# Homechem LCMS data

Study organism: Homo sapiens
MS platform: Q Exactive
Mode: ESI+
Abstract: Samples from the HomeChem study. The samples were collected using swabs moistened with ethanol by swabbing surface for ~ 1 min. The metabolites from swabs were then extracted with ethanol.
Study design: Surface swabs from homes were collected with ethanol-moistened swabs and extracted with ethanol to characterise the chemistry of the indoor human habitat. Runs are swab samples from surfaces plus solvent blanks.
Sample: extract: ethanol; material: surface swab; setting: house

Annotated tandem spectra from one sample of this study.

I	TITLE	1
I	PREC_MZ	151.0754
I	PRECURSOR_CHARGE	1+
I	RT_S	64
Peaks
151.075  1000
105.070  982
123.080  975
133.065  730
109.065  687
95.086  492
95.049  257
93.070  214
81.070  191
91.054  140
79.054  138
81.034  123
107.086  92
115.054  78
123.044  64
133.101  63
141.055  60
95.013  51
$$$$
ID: Ion formula C9H11O2+; adduct and structure open. Estimated probability 1.00.
Peak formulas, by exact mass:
151.075 C9H11O2+ precursor
133.065 C9H9O+
123.044 C7H7O2+
115.054 C9H7+
109.065 C7H9O+
107.086 C8H11+
105.070 C8H9+
95.086 C7H11+
95.049 C6H7O+
95.013 C5H3O2+
93.070 C7H9+
91.054 C7H7+
81.070 C6H9+
81.034 C5H5O+
79.054 C6H7+

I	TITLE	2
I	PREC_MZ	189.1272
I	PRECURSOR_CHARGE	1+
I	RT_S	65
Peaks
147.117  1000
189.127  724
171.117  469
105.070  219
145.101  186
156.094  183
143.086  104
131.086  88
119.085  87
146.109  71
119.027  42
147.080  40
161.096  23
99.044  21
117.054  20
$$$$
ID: Ion formula C13H17O+; adduct and structure open. Estimated probability 1.00.
Peak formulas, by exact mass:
189.127 C13H17O+ precursor
171.117 C13H15+
156.094 C12H12+•
147.117 C11H15+
145.101 C11H13+
143.086 C11H11+
131.086 C10H11+
119.085 C9H11+
105.070 C8H9+

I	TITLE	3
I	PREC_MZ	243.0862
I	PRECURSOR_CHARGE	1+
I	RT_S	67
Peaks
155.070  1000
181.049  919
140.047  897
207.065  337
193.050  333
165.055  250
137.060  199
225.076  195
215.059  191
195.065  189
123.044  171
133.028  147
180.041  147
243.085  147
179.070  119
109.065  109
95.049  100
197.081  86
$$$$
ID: C11H15O6+; most likely C11H14O6 as [M+H]+. No structure assigned. Likely class: Organooxygen compounds. Estimated probability 1.00.
Peak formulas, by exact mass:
243.085 C11H15O6+ precursor
225.076 C11H13O5+
207.065 C11H11O4+
197.081 C10H13O4+
195.065 C10H11O4+
193.050 C10H9O4+
181.049 C9H9O4+
180.041 C9H8O4+•
179.070 C10H11O3+
165.055 C9H9O3+
155.070 C8H11O3+
140.047 C7H8O3+•
137.060 C8H9O2+
133.028 C8H5O2+
123.044 C7H7O2+
109.065 C7H9O+
95.049 C6H7O+
Chance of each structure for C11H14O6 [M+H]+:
2,3-dihydroxy-1-(4-hydroxy-3,5-dimethoxyphenyl)propan-1-one, COc1cc(C(=O)C(O)CO)cc(OC)c1O: 0.48
methyl 2-hydroxy-2-(4-hydroxy-3,5-dimethoxyphenyl)acetate, COC(=O)C(O)c1cc(OC)c(O)c(OC)c1: 0.04
not listed: 0.48

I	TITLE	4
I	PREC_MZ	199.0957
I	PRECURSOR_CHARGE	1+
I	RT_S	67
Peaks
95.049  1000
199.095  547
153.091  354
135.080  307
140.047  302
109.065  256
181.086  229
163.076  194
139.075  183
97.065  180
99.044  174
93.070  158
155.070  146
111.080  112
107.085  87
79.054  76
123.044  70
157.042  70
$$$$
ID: Unknown.

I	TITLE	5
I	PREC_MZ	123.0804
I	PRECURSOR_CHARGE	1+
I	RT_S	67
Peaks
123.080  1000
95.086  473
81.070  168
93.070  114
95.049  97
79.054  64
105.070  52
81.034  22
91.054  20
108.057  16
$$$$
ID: Ion formula C8H11O+; adduct and structure open. Estimated probability 1.00.
Peak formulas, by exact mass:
105.070 C8H9+
95.086 C7H11+
95.049 C6H7O+
93.070 C7H9+
91.054 C7H7+
81.070 C6H9+
81.034 C5H5O+
79.054 C6H7+

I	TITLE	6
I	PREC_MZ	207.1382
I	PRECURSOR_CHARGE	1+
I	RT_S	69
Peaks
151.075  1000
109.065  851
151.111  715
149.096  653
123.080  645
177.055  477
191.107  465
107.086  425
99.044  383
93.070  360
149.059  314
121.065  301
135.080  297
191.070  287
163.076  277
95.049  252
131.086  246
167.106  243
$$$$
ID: Ion formula C13H19O2+; adduct and structure open. Estimated probability 0.97.
Peak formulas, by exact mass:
191.107 C12H15O2+
167.106 C10H15O2+
163.076 C10H11O2+
151.111 C10H15O+
151.075 C9H11O2+
149.096 C10H13O+
149.059 C9H9O2+
131.086 C10H11+
121.065 C8H9O+
109.065 C7H9O+
107.086 C8H11+
99.044 C5H7O2+
95.049 C6H7O+
93.070 C7H9+

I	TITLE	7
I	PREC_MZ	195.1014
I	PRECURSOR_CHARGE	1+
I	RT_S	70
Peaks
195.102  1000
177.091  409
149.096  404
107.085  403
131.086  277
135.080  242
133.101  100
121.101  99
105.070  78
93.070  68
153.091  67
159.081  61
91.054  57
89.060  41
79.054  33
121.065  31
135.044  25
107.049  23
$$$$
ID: Ion formula C11H15O3+; adduct and structure open. Estimated probability 1.00.
Peak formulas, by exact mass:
195.102 C11H15O3+ precursor
177.091 C11H13O2+
159.081 C11H11O+
153.091 C9H13O2+
149.096 C10H13O+
135.044 C8H7O2+
133.101 C10H13+
131.086 C10H11+
121.065 C8H9O+
107.085 C8H11+
107.049 C7H7O+
105.070 C8H9+
93.070 C7H9+
91.054 C7H7+
79.054 C6H7+

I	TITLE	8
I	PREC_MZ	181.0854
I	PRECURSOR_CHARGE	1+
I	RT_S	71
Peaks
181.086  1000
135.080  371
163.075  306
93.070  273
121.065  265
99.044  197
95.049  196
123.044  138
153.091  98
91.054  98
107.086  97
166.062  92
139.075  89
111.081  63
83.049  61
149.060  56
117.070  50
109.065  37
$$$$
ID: Ion formula C10H13O3+; adduct and structure open. Estimated probability 1.00.
Peak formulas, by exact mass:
181.086 C10H13O3+ precursor
166.062 C9H10O3+•
163.075 C10H11O2+
153.091 C9H13O2+
149.060 C9H9O2+
139.075 C8H11O2+
123.044 C7H7O2+
121.065 C8H9O+
117.070 C9H9+
111.081 C7H11O+
109.065 C7H9O+
107.086 C8H11+
99.044 C5H7O2+
95.049 C6H7O+
93.070 C7H9+
91.054 C7H7+
83.049 C5H7O+

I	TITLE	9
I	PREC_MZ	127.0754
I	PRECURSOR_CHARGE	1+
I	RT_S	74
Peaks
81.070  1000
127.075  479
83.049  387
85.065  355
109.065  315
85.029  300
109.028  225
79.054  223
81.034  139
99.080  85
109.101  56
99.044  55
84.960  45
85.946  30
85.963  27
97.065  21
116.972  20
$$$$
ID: Ion formula C7H11O2+; adduct and structure open. Estimated probability 1.00.
Peak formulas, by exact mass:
127.075 C7H11O2+ precursor
109.065 C7H9O+
99.080 C6H11O+
99.044 C5H7O2+
85.065 C5H9O+
85.029 C4H5O2+
83.049 C5H7O+
81.070 C6H9+
81.034 C5H5O+
79.054 C6H7+

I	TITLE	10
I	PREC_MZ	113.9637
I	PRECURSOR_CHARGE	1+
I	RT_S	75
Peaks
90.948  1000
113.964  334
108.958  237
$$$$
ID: Not annotated.

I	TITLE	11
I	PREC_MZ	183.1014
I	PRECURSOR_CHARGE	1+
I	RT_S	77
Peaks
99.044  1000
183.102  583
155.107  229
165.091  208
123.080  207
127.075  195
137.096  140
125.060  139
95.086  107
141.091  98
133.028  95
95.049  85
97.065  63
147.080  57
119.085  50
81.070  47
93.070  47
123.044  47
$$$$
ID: Ion formula C10H15O3+; adduct and structure open. Estimated probability 1.00.
Peak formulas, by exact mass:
183.102 C10H15O3+ precursor
165.091 C10H13O2+
155.107 C9H15O2+
147.080 C10H11O+
141.091 C8H13O2+
137.096 C9H13O+
127.075 C7H11O2+
125.060 C7H9O2+
123.044 C7H7O2+
119.085 C9H11+
99.044 C5H7O2+
97.065 C6H9O+
95.086 C7H11+
95.049 C6H7O+
93.070 C7H9+
81.070 C6H9+

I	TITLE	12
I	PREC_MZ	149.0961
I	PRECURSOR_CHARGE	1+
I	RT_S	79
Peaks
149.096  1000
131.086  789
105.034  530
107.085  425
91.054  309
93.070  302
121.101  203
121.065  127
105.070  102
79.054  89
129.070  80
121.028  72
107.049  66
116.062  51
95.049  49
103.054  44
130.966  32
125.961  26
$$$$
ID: Ion formula C10H13O+; adduct and structure open. Estimated probability 1.00.
Peak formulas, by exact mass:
149.096 C10H13O+ precursor
131.086 C10H11+
121.065 C8H9O+
107.085 C8H11+
107.049 C7H7O+
105.070 C8H9+
105.034 C7H5O+
103.054 C8H7+
95.049 C6H7O+
93.070 C7H9+
91.054 C7H7+
79.054 C6H7+

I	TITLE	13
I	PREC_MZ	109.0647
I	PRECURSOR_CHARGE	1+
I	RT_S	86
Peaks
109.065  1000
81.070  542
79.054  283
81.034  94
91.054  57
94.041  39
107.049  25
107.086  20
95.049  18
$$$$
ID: Ion formula C7H9O+; adduct and structure open. Estimated probability 1.00.
Peak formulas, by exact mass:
109.065 C7H9O+ precursor
91.054 C7H7+
81.070 C6H9+
81.034 C5H5O+
79.054 C6H7+

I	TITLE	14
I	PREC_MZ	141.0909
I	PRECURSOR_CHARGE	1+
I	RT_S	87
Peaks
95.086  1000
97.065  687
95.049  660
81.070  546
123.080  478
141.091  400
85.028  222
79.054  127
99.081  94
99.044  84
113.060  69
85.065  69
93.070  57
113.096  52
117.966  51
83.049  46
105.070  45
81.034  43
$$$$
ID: Ion formula C8H13O2+; adduct and structure open. Estimated probability 1.00.
Peak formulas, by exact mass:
141.091 C8H13O2+ precursor
113.096 C7H13O+
113.060 C6H9O2+
105.070 C8H9+
99.081 C6H11O+
99.044 C5H7O2+
97.065 C6H9O+
95.086 C7H11+
95.049 C6H7O+
93.070 C7H9+
85.065 C5H9O+
85.028 C4H5O2+
83.049 C5H7O+
81.070 C6H9+
81.034 C5H5O+
79.054 C6H7+

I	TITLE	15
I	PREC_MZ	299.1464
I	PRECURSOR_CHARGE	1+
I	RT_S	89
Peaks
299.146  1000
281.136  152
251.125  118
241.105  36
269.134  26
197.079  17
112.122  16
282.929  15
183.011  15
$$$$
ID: C13H24NaO6+; most likely C13H24O6 as [M+Na]+. No structure assigned. Estimated probability 0.94.
Peak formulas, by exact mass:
299.146 C13H24NaO6+ precursor
281.136 C13H22NaO5+
251.125 C12H20NaO4+
241.105 C10H18NaO5+
197.079 C8H14NaO4+

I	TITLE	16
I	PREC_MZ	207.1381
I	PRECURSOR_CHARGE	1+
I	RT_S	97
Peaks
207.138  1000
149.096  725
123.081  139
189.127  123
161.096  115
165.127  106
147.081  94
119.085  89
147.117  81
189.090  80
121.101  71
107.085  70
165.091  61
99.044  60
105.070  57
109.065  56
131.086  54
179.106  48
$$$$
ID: Ion formula C13H19O2+; adduct and structure open. Estimated probability 1.00.
Peak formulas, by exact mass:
207.138 C13H19O2+ precursor
189.127 C13H17O+
179.106 C11H15O2+
165.127 C11H17O+
165.091 C10H13O2+
161.096 C11H13O+
149.096 C10H13O+
147.117 C11H15+
147.081 C10H11O+
131.086 C10H11+
119.085 C9H11+
109.065 C7H9O+
107.085 C8H11+
105.070 C8H9+
99.044 C5H7O2+

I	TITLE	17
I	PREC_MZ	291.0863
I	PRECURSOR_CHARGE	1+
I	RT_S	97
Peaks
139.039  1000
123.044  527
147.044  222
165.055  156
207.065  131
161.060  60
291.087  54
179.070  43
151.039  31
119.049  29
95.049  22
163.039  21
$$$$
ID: [M+H]+, C15H14O6, Oc1cc(O)c2c(c1)OC(c1ccc(O)c(O)c1)C(O)C2, epicatechin [level 2] Ambiguous: 3`,4,4`,5,7-Pentahydroxyflavan (Oc1cc(O)c2c(c1)OC(c1ccc(O)c(O)c1)CC2O) fits too. Class: Flavonoids.
Peak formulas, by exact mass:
291.087 C15H15O6+ precursor
207.065 C11H11O4+
179.070 C10H11O3+
165.055 C9H9O3+
163.039 C9H7O3+
161.060 C10H9O2+
151.039 C8H7O3+
147.044 C9H7O2+
139.039 C7H7O3+
123.044 C7H7O2+
119.049 C8H7O+
95.049 C6H7O+

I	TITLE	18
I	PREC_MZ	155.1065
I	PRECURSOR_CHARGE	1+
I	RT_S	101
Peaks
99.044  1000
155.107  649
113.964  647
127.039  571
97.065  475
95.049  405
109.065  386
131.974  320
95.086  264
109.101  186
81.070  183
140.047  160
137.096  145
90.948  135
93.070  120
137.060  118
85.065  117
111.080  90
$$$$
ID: Ion formula C9H15O2+; adduct and structure open. Estimated probability 1.00.
Peak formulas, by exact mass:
155.107 C9H15O2+ precursor
137.096 C9H13O+
111.080 C7H11O+
109.101 C8H13+
109.065 C7H9O+
99.044 C5H7O2+
97.065 C6H9O+
95.086 C7H11+
95.049 C6H7O+
93.070 C7H9+
85.065 C5H9O+
81.070 C6H9+

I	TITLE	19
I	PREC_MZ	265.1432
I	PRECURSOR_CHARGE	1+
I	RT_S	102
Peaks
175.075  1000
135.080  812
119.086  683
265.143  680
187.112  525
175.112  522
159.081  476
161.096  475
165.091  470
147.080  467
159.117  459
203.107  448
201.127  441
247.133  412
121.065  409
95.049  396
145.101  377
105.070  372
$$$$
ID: Ion formula C15H21O4+; adduct and structure open. Estimated probability 1.00.
Peak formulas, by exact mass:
265.143 C15H21O4+ precursor
247.133 C15H19O3+
203.107 C13H15O2+
201.127 C14H17O+
187.112 C13H15O+
175.112 C12H15O+
175.075 C11H11O2+
165.091 C10H13O2+
161.096 C11H13O+
159.117 C12H15+
159.081 C11H11O+
147.080 C10H11O+
145.101 C11H13+
121.065 C8H9O+
119.086 C9H11+
105.070 C8H9+
95.049 C6H7O+

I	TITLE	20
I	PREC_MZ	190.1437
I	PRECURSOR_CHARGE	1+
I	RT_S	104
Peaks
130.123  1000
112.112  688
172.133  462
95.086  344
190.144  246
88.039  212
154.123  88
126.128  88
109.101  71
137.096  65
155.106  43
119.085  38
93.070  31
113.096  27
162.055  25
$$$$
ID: C9H20NO3+; most likely C9H19NO3 as [M+H]+. No structure assigned. Likely class: Carboxylic acids and derivatives. Estimated probability 0.99.
Peak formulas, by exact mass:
190.144 C9H20NO3+ precursor
172.133 C9H18NO2+
155.106 C9H15O2+
154.123 C9H16NO+
137.096 C9H13O+
130.123 C7H16NO+
126.128 C8H16N+
112.112 C7H14N+
109.101 C8H13+
95.086 C7H11+
88.039 C3H6NO2+
Chance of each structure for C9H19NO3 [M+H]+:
CCCCCC(O)C(N)CC(=O)O (in silico): 0.19
CCCCC(O)CC(N)CC(=O)O (in silico): 0.03
not listed: 0.78

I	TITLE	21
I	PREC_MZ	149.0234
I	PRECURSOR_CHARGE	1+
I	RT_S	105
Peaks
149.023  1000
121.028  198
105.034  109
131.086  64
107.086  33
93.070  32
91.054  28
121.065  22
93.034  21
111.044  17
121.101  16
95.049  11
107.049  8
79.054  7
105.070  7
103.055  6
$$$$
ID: Ion formula C8H5O3+; adduct and structure open. Estimated probability 1.00.
Peak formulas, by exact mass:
149.023 C8H5O3+ precursor
121.028 C7H5O2+
105.034 C7H5O+
93.034 C6H5O+

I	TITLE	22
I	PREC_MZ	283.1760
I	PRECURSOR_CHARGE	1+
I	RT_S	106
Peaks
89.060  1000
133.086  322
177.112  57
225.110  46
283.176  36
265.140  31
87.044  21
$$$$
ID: C12H26O7, seen as [M+H]+. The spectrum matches Hexaethylene glycol, OCCOCCOCCOCCOCCOCCO (MSI level 2). Belongs to Organic oxygen compounds / Organooxygen compounds.
Peak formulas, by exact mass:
283.176 C12H27O7+ precursor
177.112 C8H17O4+ (piece *CCOCCOCCOCCO)
133.086 C6H13O3+ (piece *CCOCCOCCO)
89.060 C4H9O2+ (piece *CCOCCO)
87.044 C4H7O2+

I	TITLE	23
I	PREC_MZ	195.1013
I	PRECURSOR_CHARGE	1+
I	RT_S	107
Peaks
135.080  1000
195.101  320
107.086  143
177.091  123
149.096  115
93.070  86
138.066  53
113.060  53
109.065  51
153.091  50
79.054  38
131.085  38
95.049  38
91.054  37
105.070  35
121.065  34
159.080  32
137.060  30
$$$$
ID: Ion formula C11H15O3+; adduct and structure open. Estimated probability 1.00.
Peak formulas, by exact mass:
195.101 C11H15O3+ precursor
177.091 C11H13O2+
153.091 C9H13O2+
149.096 C10H13O+
113.060 C6H9O2+
109.065 C7H9O+
107.086 C8H11+
93.070 C7H9+

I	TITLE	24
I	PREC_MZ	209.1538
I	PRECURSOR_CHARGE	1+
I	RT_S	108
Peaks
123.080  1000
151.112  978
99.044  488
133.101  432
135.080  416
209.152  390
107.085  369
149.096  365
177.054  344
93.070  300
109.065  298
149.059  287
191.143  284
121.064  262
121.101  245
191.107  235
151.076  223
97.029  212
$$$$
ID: Ion formula C13H21O2+; adduct and structure open. Estimated probability 1.00.
Peak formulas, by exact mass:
209.152 C13H21O2+ precursor
191.143 C13H19O+
151.112 C10H15O+
151.076 C9H11O2+
149.096 C10H13O+
133.101 C10H13+
121.064 C8H9O+
109.065 C7H9O+
107.085 C8H11+
99.044 C5H7O2+
97.029 C5H5O2+
93.070 C7H9+

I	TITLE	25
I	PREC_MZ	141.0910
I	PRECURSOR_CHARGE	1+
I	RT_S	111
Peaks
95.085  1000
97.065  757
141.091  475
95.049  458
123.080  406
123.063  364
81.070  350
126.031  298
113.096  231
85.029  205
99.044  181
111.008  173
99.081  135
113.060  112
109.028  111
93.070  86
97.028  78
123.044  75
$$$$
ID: Ion formula C8H13O2+; adduct and structure open. Estimated probability 1.00.
Peak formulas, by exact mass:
141.091 C8H13O2+ precursor
113.096 C7H13O+
113.060 C6H9O2+
99.081 C6H11O+
99.044 C5H7O2+
97.065 C6H9O+
97.028 C5H5O2+
95.085 C7H11+
95.049 C6H7O+
93.070 C7H9+
85.029 C4H5O2+
81.070 C6H9+

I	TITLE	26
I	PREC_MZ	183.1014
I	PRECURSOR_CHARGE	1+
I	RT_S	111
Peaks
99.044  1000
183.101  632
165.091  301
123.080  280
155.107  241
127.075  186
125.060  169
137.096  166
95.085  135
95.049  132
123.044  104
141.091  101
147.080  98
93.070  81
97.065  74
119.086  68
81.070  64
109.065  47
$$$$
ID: Ion formula C10H15O3+; adduct and structure open. Estimated probability 1.00.
Peak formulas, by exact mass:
183.101 C10H15O3+ precursor
165.091 C10H13O2+
155.107 C9H15O2+
147.080 C10H11O+
141.091 C8H13O2+
137.096 C9H13O+
127.075 C7H11O2+
125.060 C7H9O2+
123.044 C7H7O2+
119.086 C9H11+
109.065 C7H9O+
99.044 C5H7O2+
97.065 C6H9O+
95.085 C7H11+
95.049 C6H7O+
93.070 C7H9+
81.070 C6H9+

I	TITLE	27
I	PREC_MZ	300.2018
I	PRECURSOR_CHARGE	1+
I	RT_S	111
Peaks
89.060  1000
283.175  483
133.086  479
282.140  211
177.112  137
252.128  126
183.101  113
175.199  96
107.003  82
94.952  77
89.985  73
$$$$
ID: [M+NH4]+ of C12H26O7: Hexaethylene glycol, OCCOCCOCCOCCOCCOCCO. Likely class: Organooxygen compounds. Estimated probability 0.91.
Peak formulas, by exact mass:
283.175 C12H27O7+
183.101 C10H15O3+
133.086 C6H13O3+ (piece *CCOCCOCCO)
89.060 C4H9O2+ (piece *CCOCCO)
Chance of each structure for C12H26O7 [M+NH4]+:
Hexaethylene glycol, OCCOCCOCCOCCOCCOCCO: 0.91
not listed: 0.09

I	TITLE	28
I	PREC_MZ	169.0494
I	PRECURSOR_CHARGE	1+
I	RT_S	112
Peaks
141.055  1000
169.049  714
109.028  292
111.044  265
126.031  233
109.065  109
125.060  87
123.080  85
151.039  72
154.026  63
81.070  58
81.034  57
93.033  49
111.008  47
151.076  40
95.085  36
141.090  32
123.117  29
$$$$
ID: Ion formula C8H9O4+; adduct and structure open. Estimated probability 1.00.
Peak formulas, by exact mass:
169.049 C8H9O4+ precursor
151.039 C8H7O3+
141.055 C7H9O3+
126.031 C6H6O3+•
125.060 C7H9O2+
111.044 C6H7O2+
111.008 C5H3O3+
109.028 C6H5O2+
93.033 C6H5O+
81.070 C6H9+
81.034 C5H5O+

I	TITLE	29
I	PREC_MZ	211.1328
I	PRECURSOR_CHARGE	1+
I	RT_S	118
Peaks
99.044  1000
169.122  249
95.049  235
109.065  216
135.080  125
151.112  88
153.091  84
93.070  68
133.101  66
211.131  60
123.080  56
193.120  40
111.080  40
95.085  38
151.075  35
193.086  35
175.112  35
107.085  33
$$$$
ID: Ion formula C12H19O3+; adduct and structure open. Estimated probability 1.00.
Peak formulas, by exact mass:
211.131 C12H19O3+ precursor
169.122 C10H17O2+
153.091 C9H13O2+
151.112 C10H15O+
133.101 C10H13+
109.065 C7H9O+
99.044 C5H7O2+
95.049 C6H7O+
93.070 C7H9+
